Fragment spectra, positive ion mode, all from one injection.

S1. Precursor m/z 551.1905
149.059 100 C9H9O2+
193.085 16 C11H13O3+
105.032 15 C7H5O+
150.062 10
385.133 2
-> Composition C30H31O10+; not identified further. Class: Benzene and substituted derivatives. (p = 0.99). Retention 266 s.

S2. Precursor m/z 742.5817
262.252 100 C18H32N+
724.572 79 C42H78NO8+
562.518 75 C36H68NO3+
544.507 37 C36H66NO2+
725.579 29 C42H79NO8+•
545.509 25 C40H65+
563.521 23
263.254 17
546.524 14 C36H68NO2+
280.262 12 C18H34NO+
-> Likely formula C42H79NO9 ([M+H]+, ion C42H80NO9+). Class: Sphingolipids. (p = 0.97). Retention 449 s.

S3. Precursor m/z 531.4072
105.000 100 C3H5O2S+
345.208 30 C18H33O4S+
123.011 24 C3H7O3S+
85.101 23 C6H13+
531.407 21 precursor
99.116 17 C7H15+
291.195 17 C18H27O3+
273.184 16 C18H25O2+
169.195 14 C12H25+
97.101 14 C7H13+
-> C30H58O5S, [M+H]+, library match (level 2). SMILES C(O)(CCCCC)CCCCCCOC(=O)CCSCCC(=O)OCCCCCCCCCCCC Branching and double-bond position are not determined by this spectrum. Belongs to Organic acids and derivatives / Carboxylic acids and derivatives. Retention 480 s.

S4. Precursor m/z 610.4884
311.294 100 C20H39O2+
312.299 21
593.451 6
133.085 5
608.348 4
313.308 3
89.061 3
595.466 2
610.496 2
331.178 2
-> Likely formula C32H64O9 ([M+NH4]+, ion C32H68NO9+). Class: Fatty Acyls. (p = 0.93). Retention 385 s.
Structure candidates for C32H64O9 [M+NH4]+, most likely first: CCCCCCCCCCCCCCCCCC(=O)OCCOCCOCCOCCOCCOCCOCCO (0.30); something else (0.70)

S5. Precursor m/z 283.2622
247.240 100 C18H31+
85.101 84 C6H13+
83.086 78 C6H11+
149.132 62 C11H17+
139.113 59
97.065 58 C6H9O+
265.252 58 C18H33O+
121.101 54 C9H13+
111.117 54 C8H15+
191.178 54
-> Composition C18H35O2+; not identified further. (p = 1.00). Retention 300 s.

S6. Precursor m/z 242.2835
242.284 100 precursor
85.100 16 C6H13+
196.146 7
127.051 6
-> Composition C16H36N+; not identified further. Class: Organonitrogen compounds. (p = 1.00). Retention 396 s.

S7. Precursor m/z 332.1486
149.059 100 C9H9O2+
105.034 22 C7H5O+ benzoyl
150.061 9
215.021 5
197.012 3
-> Diethylene glycol dibenzoate, O=C(OCCOCCOC(=O)c1ccccc1)c1ccccc1; C18H18O5, [M+NH4]+. No standard was run. Class: Benzene and substituted derivatives. (p = 0.97). Retention 241 s.
Structure candidates for C18H18O5 [M+NH4]+, most likely first: Diethylene glycol dibenzoate, O=C(OCCOCCOC(=O)c1ccccc1)c1ccccc1 (0.97); something else (0.03)

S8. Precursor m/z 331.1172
165.054 100 C9H9O3+
149.059 70 C9H9O2+
121.028 51 C7H5O2+
150.062 7
105.033 5 C7H5O+
166.059 5
227.198 4
153.091 4
122.033 4
303.190 3
-> Likely formula C18H18O6 ([M+H]+, ion C18H19O6+). (p = 0.94). Retention 203 s.
Structure candidates for C18H18O6 [M+H]+, most likely first: O=C(OCCOCCOC(=O)c1ccc(O)cc1)c1ccccc1 (in silico) (0.15); O=C(OCCOCCOC(=O)c1ccccc1O)c1ccccc1 (in silico) (0.03); something else (0.82)

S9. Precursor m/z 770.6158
262.252 100 C18H32N+
590.552 50 C38H72NO3+
752.604 49 C44H82NO8+
572.540 26 C38H70NO2+
753.613 25 C44H83NO8+•
591.555 23
263.255 18
280.267 16
573.547 12
574.547 11 C42H70+•
-> [M+H]+ of HexCer 38:2;O3, C44H83NO9. (p = 0.96). Retention 489 s.

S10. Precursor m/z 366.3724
366.374 100 precursor
349.345 27 C24H45O+
331.334 13 C24H43+
83.085 9 C6H11+
350.353 8
114.091 7 C6H12NO+
97.102 7
111.116 7 C8H15+
81.071 6 C6H9+
111.080 5 C7H11O+
-> Composition C24H48NO+; not identified further. Class: Fatty Acyls. (p = 1.00). Retention 486 s.

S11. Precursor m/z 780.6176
255.232 100 C16H31O2+
227.200 86 C14H27O2+
780.620 32 precursor
256.234 13
228.203 7
693.988 4
199.167 3
283.261 3
585.390 3
360.282 2
-> Likely formula C42H82O11 ([M+NH4]+, ion C42H86NO11+). Class: Glycerolipids. (p = 0.92). Retention 474 s.
Structure candidates for C42H82O11 [M+NH4]+, most likely first: CCCCCCCCCCCCCC(=O)OCCOCCOCCOCCOCCOCCOCCOCCOC(=O)CCCCCCCCCCC (in silico) (0.21); something else (0.79)

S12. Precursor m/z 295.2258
277.215 100 C18H29O2+
151.109 35
81.069 25 C6H9+
278.220 16
99.083 14
249.219 13
259.209 12
149.131 12
165.133 11
119.086 10 C9H11+
-> Composition C18H31O3+; not identified further. (p = 1.00). Retention 275 s.

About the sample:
Organism or sample type: Homo sapiens
MS platform: maXis
Preparation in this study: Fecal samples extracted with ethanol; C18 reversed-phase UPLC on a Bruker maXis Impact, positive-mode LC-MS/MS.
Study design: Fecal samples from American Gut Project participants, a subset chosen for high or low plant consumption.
Sample: method: C18 RP-UPLC, Bruker maXis Impact, positive mode; material: feces; extract: ethanol
Study: AGP high/low plant consumption subset
Tags: fecal, human
Repository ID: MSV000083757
